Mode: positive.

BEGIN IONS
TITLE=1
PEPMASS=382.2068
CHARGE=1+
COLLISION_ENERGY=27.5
55.0185 7 C3H3O+
57.0344 6 C3H5O+
69.0343 33 C4H5O+
81.0341 24 C5H5O+
85.0290 100 C4H5O2+
87.0082 42 C3H3O3+
97.0289 28 C5H5O2+
99.0443 10 C5H7O2+
105.0185 78 C3H5O4+
109.0287 27 C6H5O2+
127.0390 64 C6H7O3+
145.0495 37 C6H9O4+
159.0284 10 C6H7O5+
231.0497 17
231.0794 5
248.0828 5
249.0602 8
351.1228 8
END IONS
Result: C16H32NO9+; most likely C16H28O9 as [M+NH4]+. No structure assigned. Likely class: Fatty Acyls. (p = 0.98).

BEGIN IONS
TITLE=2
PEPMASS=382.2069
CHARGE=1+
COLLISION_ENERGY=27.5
71.0498 12 C4H7O+
81.0704 14 C6H9+
85.0291 10 C4H5O2+
93.0705 9 C7H9+
107.0857 8 C8H11+
111.0444 8 C6H7O2+
121.0286 30 C7H5O2+
121.1013 47 C9H13+
123.1171 7 C9H15+
139.1116 27 C9H15O+
149.0961 9 C10H13O+
157.1222 11 C9H17O2+
167.1066 28 C10H15O2+
185.1170 100 C10H17O3+ (loss of C6H15NO6)
203.0708 7 C12H11O3+ (loss of C4H21NO6)
203.1277 9 C10H19O4+ (loss of C6H13NO5)
219.0653 9
221.0811 11
END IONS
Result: C16H32NO9+; most likely C16H28O9 as [M+NH4]+. No structure assigned. (p = 0.96).

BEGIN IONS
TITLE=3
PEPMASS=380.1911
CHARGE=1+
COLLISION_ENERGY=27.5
67.0550 21 C5H7+
69.0342 6 C4H5O+
71.0499 3
81.0704 16 C6H9+
85.0291 15 C4H5O2+
93.0701 5 C7H9+
95.0859 12 C7H11+
99.0444 6 C5H7O2+
99.0813 3
107.0854 3
109.1014 90 C8H13+
121.1011 4
125.0598 6 C7H9O2+
137.0960 100 C9H13O+
155.1063 39 C9H15O2+
165.0909 75 C10H13O2+
183.1014 44 C10H15O3+ (loss of C6H15NO6)
201.1119 75 C10H17O4+ (loss of C6H13NO5)
END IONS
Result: C16H30NO9+; most likely C16H26O9 as [M+NH4]+. No structure assigned. (p = 0.99).

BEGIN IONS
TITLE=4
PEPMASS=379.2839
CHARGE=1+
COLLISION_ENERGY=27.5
55.0550 19 C4H7+
57.0707 16 C4H9+
67.0550 26 C5H7+
69.0706 24 C5H9+
79.0546 14 C6H7+
81.0705 28 C6H9+
93.0704 21 C7H9+
95.0860 26 C7H11+
107.0858 18 C8H11+
111.0443 28 C6H7O2+
125.0599 17 C7H9O2+
135.0797 16 C9H11O+
305.2468 86 C20H33O2+ (loss of C3H6O2)
319.2628 24 C21H35O2+ (loss of C2H4O2)
347.2575 100 C22H35O3+ (loss of CH4O)
351.2879 25
361.2734 16 C23H37O3+ (loss of H2O)
379.2831 47 C23H39O4+ (precursor)
END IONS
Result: Composition C23H39O4+; not identified further. (p = 0.99).

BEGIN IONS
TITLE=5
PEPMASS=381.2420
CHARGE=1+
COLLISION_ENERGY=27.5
55.0550 74 C4H7+
67.0549 54 C5H7+
71.0861 38 C5H11+
83.0861 60 C6H11+
89.0602 42
91.0546 42 C7H7+
93.0703 40 C7H9+
95.0495 87 C6H7O+
95.0860 60 C7H11+
97.0653 60 C6H9O+
105.0702 45 C8H9+
107.0860 67 C8H11+
113.0965 35 C7H13O+
119.0857 43 C9H11+
143.0856 43 C11H11+
157.1014 48 C12H13+
213.1277 39 C15H17O+ (loss of C10H16O2)
381.2410 100 C25H33O3+ (precursor)
END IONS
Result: Composition C25H33O3+; not identified further. (p = 0.98).

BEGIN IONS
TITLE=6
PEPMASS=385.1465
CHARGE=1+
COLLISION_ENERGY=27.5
212.9841 2
223.0937 100 C10H16NaO4+ (loss of C6H10O5)
224.0974 4
241.9875 2
343.9984 2
385.1455 33 C16H26NaO9+ (precursor)
END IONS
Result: C16H26NaO9+; most likely C16H26O9 as [M+Na]+. No structure assigned. (p = 0.99).

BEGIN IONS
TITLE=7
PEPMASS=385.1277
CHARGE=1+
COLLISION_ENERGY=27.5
165.0692 5 C13H9+
207.0807 5 C15H11O+ (loss of C6H10O6)
219.0800 5 C16H11O+ (loss of C5H10O6)
235.0746 9 C16H11O2+ (loss of C5H10O5)
236.0828 5 C16H12O2+•
237.0899 4
251.0699 5 C16H11O3+ (loss of C5H10O4)
263.0701 5 C17H11O3+ (loss of C4H10O4)
264.0775 5 C17H12O3+•
265.0853 6 C17H13O3+ (loss of C4H8O4)
267.1011 4 C17H15O3+ (loss of C4H6O4)
277.0857 4 C18H13O3+ (loss of C3H8O4)
279.1010 5 C18H15O3+ (loss of C3H6O4)
295.0960 5 C18H15O4+ (loss of C3H6O3)
307.0960 26 C19H15O4+ (loss of C2H6O3)
323.0910 6 C19H15O5+ (loss of C2H6O2)
325.1065 6 C19H17O5+ (loss of C2H4O2)
385.1275 100 C21H21O7+ (precursor)
END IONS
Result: C21H21O7+; most likely C21H20O7 as [M+H]+. No structure assigned. (p = 0.87).
Ranked candidates for C21H20O7 [M+H]+: 11% COc1cc(-c2c3c(cc4c2OCO4)CC2COC(=O)C2C3)cc(OC)c1O | 11% COc1cc2c(c(OC)c1O)-c1cc3c(cc1CC1COC(=O)C1C2)OCO3 | 78% other

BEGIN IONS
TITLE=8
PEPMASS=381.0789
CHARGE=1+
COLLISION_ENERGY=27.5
130.1448 1
201.0162 4 C9H6NaO4+ (loss of C6H12O6)
219.0258 4 C9H8NaO5+ (loss of C6H10O5)
381.0789 100 C15H18NaO10+ (precursor)
END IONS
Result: Composition C15H18NaO10+; not identified further. (p = 0.93).

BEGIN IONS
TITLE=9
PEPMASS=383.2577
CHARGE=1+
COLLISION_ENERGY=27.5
67.0550 39 C5H7+
79.0548 35 C6H7+
81.0704 42 C6H9+
91.0547 50 C7H7+
93.0703 100 C7H9+
95.0860 42 C7H11+
105.0702 75 C8H9+
107.0859 43 C8H11+
109.1014 32 C8H13+
119.0856 54 C9H11+
121.1013 34 C9H13+
145.1012 29 C11H13+
147.0800 33 C10H11O+
151.0752 36 C9H11O2+
165.0909 63 C10H13O2+
203.1432 31 C14H19O+ (loss of C11H16O2)
221.1536 78 C14H21O2+ (loss of C11H14O)
383.2568 48 C25H35O3+ (precursor)
END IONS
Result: C25H35O3+; most likely C25H34O3 as [M+H]+. No structure assigned. (p = 0.73).
Ranked candidates for C25H34O3 [M+H]+: 25% 5,6-epoxy-3-hydroxy-5,6-dihydro-12'-apo-beta-caroten-12'-al, CC(C=O)=CC=CC=C(C)C=CC=C(C)C=CC12OC1(C)CC(O)CC2(C)C | 4% CC(C=O)=CC=CC=C(C)C=CC=C(C)C=C=C1C(C)(C)CC(O)CC1(C)O | 3% CC(C=CC=C(C)C=CC1=C(C)C(=O)C(O)CC1(C)C)=CC=CC=C(C)CO (in silico) | 68% other

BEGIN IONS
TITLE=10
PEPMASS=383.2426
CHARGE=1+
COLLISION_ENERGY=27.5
67.0549 49 C5H7+
69.0342 42 C4H5O+
71.0499 42 C4H7O+
79.0547 49 C6H7+
81.0705 98 C6H9+
85.0289 43 C4H5O2+
91.0549 48 C7H7+
93.0705 66 C7H9+
95.0861 84 C7H11+
105.0703 91 C8H9+
107.0858 74 C8H11+
109.1014 62 C8H13+
119.0855 100 C9H11+
121.1015 69 C9H13+
133.1009 53 C10H13+
135.1168 50 C10H15+
147.1165 46 C11H15+
159.1172 55 C12H15+
END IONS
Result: Composition C21H35O6+; not identified further. Likely class: Prenol lipids. (p = 0.99).

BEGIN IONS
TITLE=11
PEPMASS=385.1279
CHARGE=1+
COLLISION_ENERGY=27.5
207.0804 5 C15H11O+ (loss of C6H10O6)
219.0802 5 C16H11O+ (loss of C5H10O6)
235.0749 8 C16H11O2+ (loss of C5H10O5)
236.0823 5
237.0904 5 C16H13O2+ (loss of C5H8O5)
247.0748 4 C17H11O2+ (loss of C4H10O5)
249.0907 5 C17H13O2+ (loss of C4H8O5)
251.0699 5 C16H11O3+ (loss of C5H10O4)
253.0856 4 C16H13O3+ (loss of C5H8O4)
263.0703 4 C17H11O3+ (loss of C4H10O4)
264.0777 5 C17H12O3+•
265.0855 7 C17H13O3+ (loss of C4H8O4)
279.1012 5 C18H15O3+ (loss of C3H6O4)
295.0956 5 C18H15O4+ (loss of C3H6O3)
307.0959 28 C19H15O4+ (loss of C2H6O3)
323.0904 6 C19H15O5+ (loss of C2H6O2)
325.1063 5 C19H17O5+ (loss of C2H4O2)
385.1275 100 C21H21O7+ (precursor)
END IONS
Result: C21H21O7+; most likely C21H20O7 as [M+H]+. No structure assigned. (p = 0.87).
Ranked candidates for C21H20O7 [M+H]+: 11% COc1cc(-c2c3c(cc4c2OCO4)CC2COC(=O)C2C3)cc(OC)c1O | 11% COc1cc2c(c(OC)c1O)-c1cc3c(cc1CC1COC(=O)C1C2)OCO3 | 78% other

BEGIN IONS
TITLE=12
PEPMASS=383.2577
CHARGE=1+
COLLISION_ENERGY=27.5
79.0548 37 C6H7+
81.0704 35 C6H9+
91.0546 47 C7H7+
93.0703 100 C7H9+
95.0495 34 C6H7O+
95.0858 46 C7H11+
105.0701 88 C8H9+
107.0857 46 C8H11+
119.0855 50 C9H11+
121.1011 45 C9H13+
133.1009 33 C10H13+
145.1008 44 C11H13+
151.0752 43
157.1009 43 C12H13+
165.0911 38
203.1427 36 C14H19O+ (loss of C11H16O2)
221.1532 64
383.2572 83 C25H35O3+ (precursor)
END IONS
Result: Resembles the [M+H-H2O]+ spectrum of 5-[2-(furan-3-yl)ethyl]-8-hydroxy-5,6,8a-trimethyl-3,4,4a,6,7,8-hexahydronaphthalene-1-carboxylic acid (CC1CC(O)C2(C)C(C(=O)O)=CCCC2C1(C)CCc1ccoc1, m/z 315.1955); the precursor differs by +C5H8. (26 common, 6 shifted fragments) Ion formula C25H35O3+. The scaffold is a hypothesis.

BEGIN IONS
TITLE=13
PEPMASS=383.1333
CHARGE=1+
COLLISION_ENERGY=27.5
69.0342 5 C4H5O+
81.0341 2 C5H5O+
85.0289 9 C4H5O2+
97.0288 4 C5H5O2+
127.0390 3 C6H7O3+
136.0519 4
147.0805 2 C10H11O+
160.0520 2
161.0595 5 C10H9O2+
163.0391 4
164.0466 25 C9H8O3+•
165.0550 2
175.0753 7 C11H11O2+
203.0701 39 C12H11O3+ (loss of C6H12O6)
204.0741 2
221.0805 100 C12H13O4+ (loss of C6H10O5)
222.0838 4
383.1296 27 C18H23O9+ (precursor)
END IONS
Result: Level 3: related to the [M+H]+ ion of Torachrysone 8-O-Glucoside, COc1cc(OC2OC(CO)C(O)C(O)C2O)c2c(O)c(C(C)=O)c(C)cc2c1, with -C2H2 (-26.0157 Da). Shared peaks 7, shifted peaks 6. Likely C18H22O9, observed as [M+H]+. The scaffold is a hypothesis.

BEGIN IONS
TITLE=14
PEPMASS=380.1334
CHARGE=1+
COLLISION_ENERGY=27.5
81.0341 2
130.0650 100 C9H8N+
131.0685 3
172.0755 3
END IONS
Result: Composition C18H22NO8+; not identified further. (p = 0.99).

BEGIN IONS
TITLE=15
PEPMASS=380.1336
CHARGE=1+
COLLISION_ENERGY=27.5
130.0651 100 C9H8N+
131.0685 3
END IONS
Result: Composition C18H22NO8+; not identified further. (p = 0.99).

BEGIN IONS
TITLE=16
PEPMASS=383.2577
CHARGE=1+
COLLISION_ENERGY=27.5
67.0549 23 C5H7+
69.0706 9 C5H9+
71.0498 5 C4H7O+
81.0705 7 C6H9+
91.0545 4
93.0703 6 C7H9+
95.0496 5 C6H7O+
95.0859 5 C7H11+
105.0701 9 C8H9+
107.0860 6 C8H11+
109.1014 100 C8H13+
119.0856 5 C9H11+
127.1117 9 C8H15O+
145.1010 4 C11H13+
157.1010 5 C12H13+
213.1271 5 C15H17O+ (loss of C10H18O2)
221.1534 4
383.2568 5 C25H35O3+ (precursor)
END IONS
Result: Composition C25H35O3+; not identified further. Likely class: Prenol lipids. (p = 1.00).

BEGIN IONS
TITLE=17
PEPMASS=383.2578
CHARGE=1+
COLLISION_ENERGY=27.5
67.0550 35 C5H7+
79.0548 42 C6H7+
91.0546 50 C7H7+
93.0704 100 C7H9+
95.0859 48 C7H11+
105.0701 80 C8H9+
107.0859 51 C8H11+
119.0857 62 C9H11+
121.1012 45 C9H13+
123.0806 38 C8H11O+
133.1011 45 C10H13+
145.1011 46 C11H13+
151.0753 52
157.1012 46 C12H13+
165.0913 49
203.1434 35 C14H19O+ (loss of C11H16O2)
221.1536 86
383.2574 95 C25H35O3+ (precursor)
END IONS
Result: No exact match. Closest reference: 5-[2-(furan-3-yl)ethyl]-8-hydroxy-5,6,8a-trimethyl-3,4,4a,6,7,8-hexahydronaphthalene-1-carboxylic acid, CC1CC(O)C2(C)C(C(=O)O)=CCCC2C1(C)CCc1ccoc1 ([M+H-H2O]+ 315.1955), shifted by +68.0626 (+C5H8). 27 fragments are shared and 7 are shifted. Ion formula C25H35O3+. The formula is firmer than the structure.

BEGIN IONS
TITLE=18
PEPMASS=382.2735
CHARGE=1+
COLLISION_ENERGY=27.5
69.0706 9 C5H9+
70.0658 16 C4H8N+
81.0704 9 C6H9+
91.0546 11 C7H7+
93.0702 11 C7H9+
95.0859 10 C7H11+
105.0701 22 C8H9+
107.0859 9 C8H11+
116.0706 9 C5H10NO2+
119.0856 17 C9H11+
121.1010 8 C9H13+
128.0707 8 C6H10NO2+
133.1010 11 C10H13+
145.1011 9 C11H13+
148.1117 8 C10H14N+
168.1019 21 C9H14NO2+
194.1173 16 C11H16NO2+ (loss of C14H20)
382.2737 100 C25H36NO2+ (precursor)
END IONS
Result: Composition C25H36NO2+; not identified further. (p = 0.93).

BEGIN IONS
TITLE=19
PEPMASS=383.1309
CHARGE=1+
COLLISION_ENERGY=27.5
185.0418 10 C6H10NaO5+ (loss of C10H14O4)
221.0782 100 C10H14NaO4+ (loss of C6H10O5)
222.0814 3
383.1292 42 C16H24NaO9+ (precursor)
END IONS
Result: Composition C16H24NaO9+; not identified further. (p = 0.99).

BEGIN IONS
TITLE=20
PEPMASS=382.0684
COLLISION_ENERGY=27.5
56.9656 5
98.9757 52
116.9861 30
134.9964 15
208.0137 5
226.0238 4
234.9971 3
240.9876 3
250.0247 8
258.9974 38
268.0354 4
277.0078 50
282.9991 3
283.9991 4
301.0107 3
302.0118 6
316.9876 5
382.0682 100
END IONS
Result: Not annotated.

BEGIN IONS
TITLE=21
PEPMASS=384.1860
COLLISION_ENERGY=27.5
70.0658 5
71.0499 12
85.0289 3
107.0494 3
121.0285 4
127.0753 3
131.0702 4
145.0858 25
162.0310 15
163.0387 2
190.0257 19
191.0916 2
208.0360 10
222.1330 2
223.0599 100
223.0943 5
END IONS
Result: No annotation.

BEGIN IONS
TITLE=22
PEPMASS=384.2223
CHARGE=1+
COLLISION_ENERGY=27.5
55.0551 45 C4H7+
71.0498 24 C4H7O+
81.0705 18 C6H9+
83.0498 18 C5H7O+
85.0289 10 C4H5O2+
97.0651 13 C6H9O+
107.0859 8 C8H11+
109.1017 12 C8H13+
123.1175 7 C9H15+
148.0750 8
169.1221 100 C10H17O2+
194.9740 11
212.9840 7
222.1352 7
223.0583 9
241.9870 12
246.9925 9
343.9977 12
END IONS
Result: C16H34NO9+; most likely C16H30O9 as [M+NH4]+. No structure assigned. (p = 0.95).

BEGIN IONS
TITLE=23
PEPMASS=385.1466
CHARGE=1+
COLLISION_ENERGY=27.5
69.0959 3
185.0421 3
223.0939 100 C10H16NaO4+ (loss of C6H10O5)
224.0971 4
385.1465 49 C16H26NaO9+ (precursor)
END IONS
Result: C16H26NaO9+; most likely C16H26O9 as [M+Na]+. No structure assigned. (p = 0.99).

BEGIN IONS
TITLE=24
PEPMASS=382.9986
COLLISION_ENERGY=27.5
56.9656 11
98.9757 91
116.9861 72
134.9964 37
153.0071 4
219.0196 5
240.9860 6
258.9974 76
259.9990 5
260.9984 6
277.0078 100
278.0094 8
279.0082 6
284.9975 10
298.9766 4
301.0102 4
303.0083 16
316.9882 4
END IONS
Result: Unknown.

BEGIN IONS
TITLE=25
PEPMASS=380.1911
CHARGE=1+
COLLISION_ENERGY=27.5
69.0342 13 C4H5O+
79.0548 16 C6H7+
81.0705 10 C6H9+
85.0290 11 C4H5O2+
91.0547 29 C7H7+
93.0704 30 C7H9+
95.0860 14 C7H11+
105.0701 41 C8H9+
109.0652 9 C7H9O+
109.1016 13 C8H13+
119.0857 100 C9H11+
121.1015 15 C9H13+
123.0803 15 C8H11O+
137.0962 9 C9H13O+
147.0802 29 C10H11O+
165.0910 74 C10H13O2+
183.1380 11 C11H19O2+ (loss of C5H11NO7)
219.0656 13
END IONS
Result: C16H30NO9+; most likely C16H26O9 as [M+NH4]+. No structure assigned. Likely class: Prenol lipids. (p = 0.96).

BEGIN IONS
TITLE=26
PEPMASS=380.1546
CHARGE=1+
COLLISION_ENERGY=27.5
55.0184 3
79.0547 2
81.0704 9 C6H9+
84.0814 3
85.0288 4
97.0287 2
109.0650 6 C7H9O+
130.0650 2
133.0282 2
137.0595 100 C8H9O2+
138.0630 3
165.0542 2
183.0650 44 C9H11O4+ (loss of C6H15NO6)
345.0964 4
END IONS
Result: C15H26NO10+; most likely C15H22O10 as [M+NH4]+. No structure assigned. (p = 0.99).
Ranked candidates for C15H22O10 [M+NH4]+: 7% Antirrhinoside, CC12OC1C(O)C1(O)C=COC(OC3OC(CO)C(O)C(O)C3O)C12 | 5% catalpol, OCC1OC(OC2OC=CC3C(O)C4OC4(CO)C23)C(O)C(O)C1O | 88% other

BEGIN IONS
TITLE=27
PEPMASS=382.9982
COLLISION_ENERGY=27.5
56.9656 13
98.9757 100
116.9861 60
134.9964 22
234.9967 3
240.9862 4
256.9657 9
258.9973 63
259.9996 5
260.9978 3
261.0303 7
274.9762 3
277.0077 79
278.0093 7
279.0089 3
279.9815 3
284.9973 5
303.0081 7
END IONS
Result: Unknown.

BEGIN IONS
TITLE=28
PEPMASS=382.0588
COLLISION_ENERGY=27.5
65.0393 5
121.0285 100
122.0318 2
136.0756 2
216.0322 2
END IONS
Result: No annotation.

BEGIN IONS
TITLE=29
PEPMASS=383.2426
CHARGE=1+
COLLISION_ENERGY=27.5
67.0549 46 C5H7+
69.0342 52 C4H5O+
71.0499 49 C4H7O+
79.0549 50 C6H7+
81.0705 100 C6H9+
85.0290 62 C4H5O2+
93.0703 82 C7H9+
95.0860 68 C7H11+
105.0701 80 C8H9+
107.0859 87 C8H11+
109.1016 53 C8H13+
119.0858 86 C9H11+
121.1016 50 C9H13+
133.1011 54 C10H13+
135.1166 61 C10H15+
147.1169 56 C11H15+
159.1170 67 C12H15+
383.2383 54
END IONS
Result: Composition C21H35O6+; not identified further. Likely class: Prenol lipids. (p = 0.99).

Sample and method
Species named by the depositors: Clematis chinensis
MS platform: Q Exactive
Title: Reference metabolome of Clematis chinensis, several tissues, redundant spectra removed
